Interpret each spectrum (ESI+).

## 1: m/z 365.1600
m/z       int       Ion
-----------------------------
145.1012  212       C11H13+
157.1015  293       C12H13+
171.1169  300       C13H15+ (loss of C6H10O7)
173.0960  231       C12H13O+ (loss of C7H12O6)
187.1123  226       C13H15O+ (loss of C6H10O6)
189.0912  211       C12H13O2+ (loss of C7H12O5)
199.1116  327       C14H15O+ (loss of C5H10O6)
201.0911  246       C13H13O2+ (loss of C6H12O5)
203.1070  194       C13H15O2+ (loss of C6H10O5)
213.0919  237       C14H13O2+ (loss of C5H12O5)
213.1279  242       C15H17O+ (loss of C4H8O6)
215.1067  227       C14H15O2+ (loss of C5H10O5)
217.1228  226       C14H17O2+ (loss of C5H8O5)
227.1071  282       C15H15O2+ (loss of C4H10O5)
229.1222  241       C15H17O2+ (loss of C4H8O5)
231.1380  235       C15H19O2+ (loss of C4H6O5)
241.1227  373       C16H17O2+ (loss of C3H8O5)
245.1173  244       C15H17O3+ (loss of C4H8O4)
255.1384  393       C17H19O2+ (loss of C2H6O5)
257.1538  225       C17H21O2+ (loss of C2H4O5)
259.1335  318       C16H19O3+ (loss of C3H6O4)
269.1172  239       C17H17O3+ (loss of C2H8O4)
273.1127  225       C16H17O4+ (loss of C3H8O3)
273.1485  322       C17H21O3+ (loss of C2H4O4)
283.1334  418       C18H19O3+ (loss of CH6O4)
287.1288  278       C17H19O4+ (loss of C2H6O3)
301.1077  220       C17H17O5+ (loss of C2H8O2)
301.1441  723       C18H21O4+ (loss of CH2O2 + H2O)
305.1396  258       C17H21O5+ (loss of C2H4O2)
311.1282  189       C19H19O4+ (loss of 3 H2O)
319.1176  262       C17H19O6+ (loss of C2H6O)
319.1554  419
329.1390  460       C19H21O5+ (loss of 2 H2O)
347.1118  298
347.1502  664       C19H23O6+ (loss of H2O)
365.1604  999       C19H25O7+ precursor
ID: Ion formula C19H25O7+; adduct and structure open. Confidence 1.00. Eluted at 309 s.

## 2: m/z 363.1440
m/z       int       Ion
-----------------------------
157.1015  145       C12H13+
159.0807  101       C11H11O+
169.1012  127       C13H13+ (loss of C6H10O7)
171.1171  139       C13H15+ (loss of C6H8O7)
173.0965  106       C12H13O+ (loss of C7H10O6)
183.1169  107       C14H15+ (loss of C5H8O7)
197.0961  104       C14H13O+ (loss of C5H10O6)
197.1327  106       C15H17+ (loss of C4H6O7)
199.1123  113       C14H15O+ (loss of C5H8O6)
211.1120  159       C15H15O+ (loss of C4H8O6)
211.1472  105
213.1276  114       C15H17O+ (loss of C4H6O6)
215.1062  112       C14H15O2+ (loss of C5H8O5)
225.1282  134       C16H17O+ (loss of C3H6O6)
229.1222  152       C15H17O2+ (loss of C4H6O5)
239.1072  119       C16H15O2+ (loss of C3H8O5)
243.1383  146       C16H19O2+ (loss of C3H4O5)
253.1227  191       C17H17O2+ (loss of C2H6O5)
255.1372  102
257.1170  171       C16H17O3+ (loss of C3H6O4)
257.1539  118       C17H21O2+ (loss of C2H2O5)
271.1332  238       C17H19O3+ (loss of C2H4O4)
281.1175  132       C18H17O3+ (loss of CH6O4)
281.1540  133
285.1479  102       C18H21O3+ (loss of CH2O4)
289.1443  104       C17H21O4+ (loss of C2H2O3)
299.1282  302       C18H19O4+ (loss of CH2O2 + H2O)
299.1646  212
303.1244  142
317.1394  317       C18H21O5+ (loss of CH2O2)
317.1758  138
327.1236  143       C19H19O5+ (loss of 2 H2O)
327.1600  163
345.1346  284       C19H21O6+ (loss of H2O)
345.1724  219
363.1435  999       C19H23O7+ precursor
ID: Ion formula C19H23O7+; adduct and structure open. Possibly formed in the source. Confidence 0.99. Eluted at 310 s.

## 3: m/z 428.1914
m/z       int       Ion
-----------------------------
199.1108  185
215.1071  182       C14H15O2+
227.1067  207       C15H15O2+
229.1222  190       C15H17O2+ (loss of C5H13NO7)
231.1012  185       C14H15O3+ (loss of C6H15NO6)
241.1231  220
243.1386  191       C16H19O2+ (loss of C4H11NO7)
245.1180  185       C15H17O3+ (loss of C5H13NO6)
255.1032  180
259.1320  194
269.1174  187       C17H17O3+ (loss of C3H13NO6)
273.1129  210
283.1334  254       C18H19O3+ (loss of C2H11NO6)
287.1276  276       C17H19O4+ (loss of C3H11NO5)
301.1074  199       C17H17O5+ (loss of C3H13NO4)
301.1437  380       C18H21O4+ (loss of C2H9NO5)
305.1386  298       C17H21O5+ (loss of C3H9NO4)
311.1278  180       C19H19O4+ (loss of CH11NO5)
315.1226  382       C18H19O5+ (loss of C2H11NO4)
319.1540  210       C18H23O5+ (loss of C2H7NO4)
329.1382  512       C19H21O5+ (loss of CH9NO4)
329.1760  195
333.1337  357       C18H21O6+ (loss of C2H9NO3)
347.1115  252
347.1495  791       C19H23O6+ (loss of CH7NO3)
351.1446  280       C18H23O7+ (loss of C2H7NO2)
357.1329  344       C20H21O6+ (loss of H9NO3)
357.1711  199
361.1292  201       C19H21O7+ (loss of CH9NO2)
365.1600  502       C19H25O7+ (loss of CH5NO2)
375.1443  699       C20H23O7+ (loss of 2 H2O + NH3)
379.1399  206       C19H23O8+ (loss of CH7NO)
387.1407  222
393.1160  246
393.1557  999       C20H25O8+ (loss of H2O + NH3)
411.1686  567
ID: Ion C20H30NO9+, likely [M+NH4]+ of C20H26O9; structure open. Confidence 0.98. Eluted at 313 s.

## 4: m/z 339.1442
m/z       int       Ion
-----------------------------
123.0805  269       C8H11O+
133.1014  324       C10H13+
145.1016  384       C11H13+ (loss of C6H10O7)
157.1013  350       C12H13+ (loss of C5H10O7)
159.0810  268       C11H11O+ (loss of C6H12O6)
159.1171  383       C12H15+ (loss of C5H8O7)
161.0966  329       C11H13O+ (loss of C6H10O6)
171.1171  265       C13H15+ (loss of C4H8O7)
173.0962  414       C12H13O+ (loss of C5H10O6)
175.1116  306       C12H15O+ (loss of C5H8O6)
177.0908  327       C11H13O2+ (loss of C6H10O5)
187.1119  561       C13H15O+ (loss of C4H8O6)
189.0913  271       C12H13O2+ (loss of C5H10O5)
191.1071  295       C12H15O2+ (loss of C5H8O5)
201.0911  349       C13H13O2+ (loss of C4H10O5)
201.1280  375       C14H17O+ (loss of C3H6O6)
203.1069  323       C13H15O2+ (loss of C4H8O5)
205.0856  305       C12H13O3+ (loss of C5H10O4)
205.1221  324       C13H17O2+ (loss of C4H6O5)
215.1072  529       C14H15O2+ (loss of C3H8O5)
219.1016  336       C13H15O3+ (loss of C4H8O4)
229.1228  634       C15H17O2+ (loss of C2H6O5)
231.1380  302       C15H19O2+ (loss of C2H4O5)
233.1172  480       C14H17O3+ (loss of C3H6O4)
243.1016  336       C15H15O3+ (loss of C2H8O4)
247.1325  534       C15H19O3+ (loss of C2H4O4)
257.1178  635       C16H17O3+ (loss of CH6O4)
257.1532  285
261.1130  486       C15H17O4+ (loss of C2H6O3)
275.1283  995       C16H19O4+ (loss of CH2O2 + H2O)
279.1237  302       C15H19O5+ (loss of C2H4O2)
293.1388  678       C16H21O5+ (loss of CH2O2)
303.1233  622       C17H19O5+ (loss of 2 H2O)
303.1589  281
321.1342  999       C17H21O6+ (loss of H2O)
339.1436  731       C17H23O7+ precursor
ID: Ion C17H23O7+, likely [M+H]+ of C17H22O7; structure open. Confidence 0.97. Eluted at 310 s.

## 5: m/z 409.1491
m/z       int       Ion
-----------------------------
157.1011  137       C12H13+
173.0962  134       C12H13O+
199.1120  138       C14H15O+
211.1125  141       C15H15O+ (loss of C5H10O8)
225.1275  153       C16H17O+ (loss of C4H8O8)
227.1072  137       C15H15O2+ (loss of C5H10O7)
229.1223  136       C15H17O2+ (loss of C5H8O7)
239.1074  128       C16H15O2+ (loss of C4H10O7)
241.1229  159       C16H17O2+ (loss of C4H8O7)
243.1015  133       C15H15O3+ (loss of C5H10O6)
243.1389  132       C16H19O2+ (loss of C4H6O7)
253.1228  162       C17H17O2+ (loss of C3H8O7)
255.1378  160       C17H19O2+ (loss of C3H6O7)
257.1172  191       C16H17O3+ (loss of C4H8O6)
267.1373  139       C18H19O2+ (loss of C2H6O7)
271.1335  190       C17H19O3+ (loss of C3H6O6)
285.1124  199       C17H17O4+ (loss of C3H8O5)
285.1489  165       C18H21O3+ (loss of C2H4O6)
299.1284  238       C18H19O4+ (loss of C2H6O5)
299.1649  134
301.1434  128       C18H21O4+ (loss of C2H4O5)
303.1235  142       C17H19O5+ (loss of C3H6O4)
313.1076  127       C18H17O5+ (loss of C2H8O4)
313.1440  174       C19H21O4+ (loss of CH4O5)
317.1393  165       C18H21O5+ (loss of C2H4O4)
327.1230  177       C19H19O5+ (loss of CH6O4)
327.1601  221
345.1334  313       C19H21O6+ (loss of CH2O2 + H2O)
345.1707  242
355.1548  129
363.1425  225
373.1277  162       C20H21O7+ (loss of 2 H2O)
373.1658  217
391.1392  350       C20H23O8+ (loss of H2O)
391.1783  233
409.1480  999       C20H25O9+ precursor
ID: Ion formula probably C20H25O9+. Confidence 0.87. Eluted at 314 s.

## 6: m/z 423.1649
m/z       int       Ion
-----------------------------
80.0545   143
89.0598   783       C4H9O2+
109.0651  126       C7H9O+
119.0857  109       C9H11+
133.0860  462       C6H13O3+
171.1164  131       C13H15+
177.1125  166       C8H17O4+
201.0910  131       C13H13O2+
211.1117  131       C15H15O+
215.1068  109       C14H15O2+
225.1280  140       C16H17O+ (loss of C5H10O8)
229.1219  118       C15H17O2+ (loss of C6H10O7)
239.1070  113       C16H15O2+ (loss of C5H12O7)
243.1023  114       C15H15O3+ (loss of C6H12O6)
253.1220  141       C17H17O2+ (loss of C4H10O7)
255.1384  133       C17H19O2+ (loss of C4H8O7)
257.1174  138       C16H17O3+ (loss of C5H10O6)
267.1378  155       C18H19O2+ (loss of C3H8O7)
271.1334  129       C17H19O3+ (loss of C4H8O6)
285.1128  131       C17H17O4+ (loss of C4H10O5)
285.1488  114       C18H21O3+ (loss of C3H6O6)
295.1333  171       C19H19O3+ (loss of C2H8O6)
299.1280  225       C18H19O4+ (loss of C3H8O5)
313.1437  209       C19H21O4+ (loss of C2H6O5)
317.1400  135
327.1232  152       C19H19O5+ (loss of C2H8O4)
331.1548  179       C19H23O5+ (loss of C2H4O4)
341.1387  238       C20H21O5+ (loss of CH6O4)
345.1340  127       C19H21O6+ (loss of C2H6O3)
359.1497  244       C20H23O6+ (loss of CH2O2 + H2O)
363.1440  113       C19H23O7+ (loss of C2H4O2)
377.1617  145
387.1413  236
387.1886  133
405.1551  432       C21H25O8+ (loss of H2O)
423.1648  999       C21H27O9+ precursor
ID: Ion C21H27O9+, likely [M+H]+ of C21H26O9; structure open. Confidence 0.97. Eluted at 316 s.

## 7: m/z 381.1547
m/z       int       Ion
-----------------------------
145.1010  187       C11H13+
157.1012  232       C12H13+
161.0964  197       C11H13O+
171.1171  243       C13H15+
173.0963  193       C12H13O+
185.0962  193       C13H13O+ (loss of C6H12O7)
187.1119  245       C13H15O+ (loss of C6H10O7)
201.0915  227       C13H13O2+ (loss of C6H12O6)
201.1278  194       C14H17O+ (loss of C5H8O7)
211.1123  260       C15H15O+ (loss of C4H10O7)
213.1273  216       C15H17O+ (loss of C4H8O7)
215.1074  311       C14H15O2+ (loss of C5H10O6)
225.1280  214       C16H17O+ (loss of C3H8O7)
227.1433  189       C16H19O+ (loss of C3H6O7)
229.1227  360       C15H17O2+ (loss of C4H8O6)
239.1076  197       C16H15O2+ (loss of C3H10O6)
243.1023  253       C15H15O3+ (loss of C4H10O5)
243.1386  294       C16H19O2+ (loss of C3H6O6)
253.1227  209       C17H17O2+ (loss of C2H8O6)
257.1180  404       C16H17O3+ (loss of C3H8O5)
271.1333  439       C17H19O3+ (loss of C2H6O5)
273.1490  231       C17H21O3+ (loss of C2H4O5)
275.1284  290       C16H19O4+ (loss of C3H6O4)
285.1128  248       C17H17O4+ (loss of C2H8O4)
289.1440  359       C17H21O4+ (loss of C2H4O4)
299.1283  444       C18H19O4+ (loss of CH6O4)
299.1648  248
303.1230  278       C17H19O5+ (loss of C2H6O3)
317.1389  694       C18H21O5+ (loss of CH2O2 + H2O)
321.1340  184       C17H21O6+ (loss of C2H4O2)
327.1227  236       C19H19O5+ (loss of 3 H2O)
335.1498  389       C18H23O6+ (loss of CH2O2)
345.1334  441       C19H21O6+ (loss of 2 H2O)
345.1706  259
363.1447  702       C19H23O7+ (loss of H2O)
381.1543  999       C19H25O8+ precursor
ID: Ion formula C19H25O8+; adduct and structure open. Confidence 1.00. Eluted at 315 s.

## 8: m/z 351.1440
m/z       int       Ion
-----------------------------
145.1013  164       C11H13+
157.1017  170       C12H13+ (loss of C6H10O7)
159.1171  143       C12H15+ (loss of C6H8O7)
161.0964  139       C11H13O+ (loss of C7H10O6)
171.1168  210       C13H15+ (loss of C5H8O7)
173.0962  166       C12H13O+ (loss of C6H10O6)
173.1326  140       C13H17+ (loss of C5H6O7)
185.0963  159       C13H13O+ (loss of C5H10O6)
185.1324  134       C14H17+ (loss of C4H6O7)
187.1118  152       C13H15O+ (loss of C5H8O6)
199.1122  212       C14H15O+ (loss of C4H8O6)
201.1276  133       C14H17O+ (loss of C4H6O6)
203.1064  182       C13H15O2+ (loss of C5H8O5)
213.0920  131       C14H13O2+ (loss of C4H10O5)
213.1274  197       C15H17O+ (loss of C3H6O6)
217.1219  180       C14H17O2+ (loss of C4H6O5)
227.1071  203       C15H15O2+ (loss of C3H8O5)
229.1223  143       C15H17O2+ (loss of C3H6O5)
231.1016  162       C14H15O3+ (loss of C4H8O4)
231.1379  149       C15H19O2+ (loss of C3H4O5)
241.1226  276       C16H17O2+ (loss of C2H6O5)
243.1384  199       C16H19O2+ (loss of C2H4O5)
245.1172  217       C15H17O3+ (loss of C3H6O4)
259.1330  299       C16H19O3+ (loss of C2H4O4)
269.1178  239       C17H17O3+ (loss of CH6O4)
269.1537  155
273.1130  185       C16H17O4+ (loss of C2H6O3)
287.1283  444       C17H19O4+ (loss of CH2O2 + H2O)
287.1642  175
291.1235  169       C16H19O5+ (loss of C2H4O2)
305.1389  434       C17H21O5+ (loss of CH2O2)
315.1232  272       C18H19O5+ (loss of 2 H2O)
315.1602  210
333.1346  506       C18H21O6+ (loss of H2O)
333.1716  209
351.1442  999       C18H23O7+ precursor
ID: Ion formula C18H23O7+; adduct and structure open. Confidence 1.00. Eluted at 311 s.

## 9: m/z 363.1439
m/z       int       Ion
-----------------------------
119.0855  103       C9H11+
157.1012  122       C12H13+
169.1016  99        C13H13+ (loss of C6H10O7)
171.1170  134       C13H15+ (loss of C6H8O7)
183.1173  144       C14H15+ (loss of C5H8O7)
185.1322  105       C14H17+ (loss of C5H6O7)
197.0966  121       C14H13O+ (loss of C5H10O6)
197.1329  102       C15H17+ (loss of C4H6O7)
199.1116  111       C14H15O+ (loss of C5H8O6)
211.1118  132       C15H15O+ (loss of C4H8O6)
213.1271  103       C15H17O+ (loss of C4H6O6)
215.1064  121       C14H15O2+ (loss of C5H8O5)
225.1274  152       C16H17O+ (loss of C3H6O6)
229.1227  151       C15H17O2+ (loss of C4H6O5)
239.1074  139       C16H15O2+ (loss of C3H8O5)
243.1008  104       C15H15O3+ (loss of C4H8O4)
243.1379  121       C16H19O2+ (loss of C3H4O5)
253.1226  181       C17H17O2+ (loss of C2H6O5)
255.1373  105       C17H19O2+ (loss of C2H4O5)
257.1168  173       C16H17O3+ (loss of C3H6O4)
257.1541  142       C17H21O2+ (loss of C2H2O5)
271.1333  212       C17H19O3+ (loss of C2H4O4)
281.1176  116       C18H17O3+ (loss of CH6O4)
281.1492  106
285.1126  127       C17H17O4+ (loss of C2H6O3)
285.1494  100       C18H21O3+ (loss of CH2O4)
299.1283  285       C18H19O4+ (loss of CH2O2 + H2O)
299.1648  232
303.1247  100
317.1389  300       C18H21O5+ (loss of CH2O2)
317.1761  125
327.1234  147       C19H19O5+ (loss of 2 H2O)
327.1608  170
345.1338  359       C19H21O6+ (loss of H2O)
345.1720  267
363.1429  999       C19H23O7+ precursor
ID: Ion formula C19H23O7+; adduct and structure open. Confidence 0.99. Eluted at 316 s.

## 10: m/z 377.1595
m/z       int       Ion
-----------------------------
157.1013  131       C12H13+
169.1010  118       C13H13+
171.1167  111       C13H15+
173.0965  143       C12H13O+
183.1169  99        C14H15+ (loss of C6H10O7)
189.0911  108       C12H13O2+ (loss of C8H12O5)
195.1171  97        C15H15+ (loss of C5H10O7)
197.0961  125       C14H13O+ (loss of C6H12O6)
199.1111  115       C14H15O+ (loss of C6H10O6)
201.0913  98        C13H13O2+ (loss of C7H12O5)
211.1122  130       C15H15O+ (loss of C5H10O6)
215.1071  115       C14H15O2+ (loss of C6H10O5)
225.1277  160       C16H17O+ (loss of C4H8O6)
227.1068  97        C15H15O2+ (loss of C5H10O5)
229.1227  121       C15H17O2+ (loss of C5H8O5)
239.1075  101       C16H15O2+ (loss of C4H10O5)
243.1387  112       C16H19O2+ (loss of C4H6O5)
253.1235  141       C17H17O2+ (loss of C3H8O5)
257.1169  129       C16H17O3+ (loss of C4H8O4)
267.1383  167       C18H19O2+ (loss of C2H6O5)
269.1539  108       C18H21O2+ (loss of C2H4O5)
271.1332  200       C17H19O3+ (loss of C3H6O4)
285.1129  101       C17H17O4+ (loss of C3H8O3)
285.1488  207       C18H21O3+ (loss of C2H4O4)
295.1328  165       C19H19O3+ (loss of CH6O4)
299.1284  151       C18H19O4+ (loss of C2H6O3)
313.1071  98        C18H17O5+ (loss of C2H8O2)
313.1440  377       C19H21O4+ (loss of CH2O2 + H2O)
315.1606  100
317.1402  113
331.1178  108       C18H19O6+ (loss of C2H6O)
331.1552  284       C19H23O5+ (loss of CH2O2)
341.1391  207       C20H21O5+ (loss of 2 H2O)
359.1115  150
359.1499  406       C20H23O6+ (loss of H2O)
377.1601  999       C20H25O7+ precursor
ID: Ion formula C20H25O7+; adduct and structure open. Confidence 1.00. Eluted at 316 s.

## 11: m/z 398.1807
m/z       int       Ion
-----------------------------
173.0961  130       C12H13O+
185.1327  123       C14H17+
189.0914  112       C12H13O2+
199.1124  122       C14H15O+ (loss of C5H13NO7)
211.1128  128       C15H15O+ (loss of C4H13NO7)
213.1279  123       C15H17O+ (loss of C4H11NO7)
215.1066  145       C14H15O2+ (loss of C5H13NO6)
217.1228  119       C14H17O2+ (loss of C5H11NO6)
229.1228  168       C15H17O2+ (loss of C4H11NO6)
243.1033  125
243.1387  144       C16H19O2+ (loss of C3H9NO6)
255.1382  136       C17H19O2+ (loss of C2H9NO6)
257.1179  167       C16H17O3+ (loss of C3H11NO5)
271.1332  290       C17H19O3+ (loss of C2H9NO5)
273.1487  147       C17H21O3+ (loss of C2H7NO5)
275.1290  211       C16H19O4+ (loss of C3H9NO4)
285.1122  151       C17H17O4+ (loss of C2H11NO4)
289.1441  281       C17H21O4+ (loss of C2H7NO4)
299.1284  322       C18H19O4+ (loss of CH9NO4)
299.1644  165
303.1234  209       C17H19O5+ (loss of C2H9NO3)
317.1389  650       C18H21O5+ (loss of CH7NO3)
317.1753  140
321.1336  204       C17H21O6+ (loss of C2H7NO2)
327.1231  156       C19H19O5+ (loss of H9NO3)
335.1132  118       C17H19O7+ (loss of C2H9NO)
335.1494  513       C18H23O6+ (loss of CH5NO2)
345.1337  526       C19H21O6+ (loss of 2 H2O + NH3)
345.1708  253
349.1273  124
363.1070  118
363.1444  999       C19H23O7+ (loss of H2O + NH3)
363.1819  216
380.1793  128
381.1547  667       C19H25O8+ (loss of NH3)
398.1833  135       C19H28NO8+ precursor
ID: Ion C19H28NO8+, likely [M+NH4]+ of C19H24O8; structure open. Confidence 0.97. Eluted at 312 s.

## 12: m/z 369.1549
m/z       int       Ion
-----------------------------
119.0859  281       C9H11+
133.1014  308       C10H13+
157.1015  358       C12H13+
159.0806  272       C11H11O+
159.1172  330       C12H15+
161.0963  350       C11H13O+
171.1169  308       C13H15+ (loss of C5H10O8)
173.0962  301       C12H13O+ (loss of C6H12O7)
175.1121  283       C12H15O+ (loss of C6H10O7)
177.0910  282       C11H13O2+ (loss of C7H12O6)
187.1123  334       C13H15O+ (loss of C5H10O7)
189.0910  322       C12H13O2+ (loss of C6H12O6)
199.1119  423       C14H15O+ (loss of C4H10O7)
201.0915  270       C13H13O2+ (loss of C5H12O6)
203.1071  368       C13H15O2+ (loss of C5H10O6)
205.0862  291       C12H13O3+ (loss of C6H12O5)
217.1224  427       C14H17O2+ (loss of C4H8O6)
227.1078  364       C15H15O2+ (loss of C3H10O6)
231.1018  377       C14H15O3+ (loss of C4H10O5)
231.1377  360       C15H19O2+ (loss of C3H6O6)
241.1225  342       C16H17O2+ (loss of C2H8O6)
245.1177  647       C15H17O3+ (loss of C3H8O5)
259.1333  761       C16H19O3+ (loss of C2H6O5)
263.1274  330       C15H19O4+ (loss of C3H6O4)
269.1174  300       C17H17O3+ (loss of CH8O5)
273.1126  391       C16H17O4+ (loss of C2H8O4)
277.1438  338       C16H21O4+ (loss of C2H4O4)
287.1283  659       C17H19O4+ (loss of CH6O4)
291.1233  392       C16H19O5+ (loss of C2H6O3)
305.1389  999       C17H21O5+ (loss of CH2O2 + H2O)
315.1237  328       C18H19O5+ (loss of 3 H2O)
323.1501  414       C17H23O6+ (loss of CH2O2)
333.1339  671       C18H21O6+ (loss of 2 H2O)
334.1353  293
351.1448  839       C18H23O7+ (loss of H2O)
369.1534  291       C18H25O8+ precursor
ID: Ion C18H25O8+, likely [M+H]+ of C18H24O8; structure open. Confidence 0.96. Eluted at 314 s.

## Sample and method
Source given for the study: environmental samples
MS platform: Q Exactive
Material: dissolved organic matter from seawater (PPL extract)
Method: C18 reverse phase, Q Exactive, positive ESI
Extract: solid phase extraction (PPL), methanol
Dataset: Lab ETNP 2017 and 2018
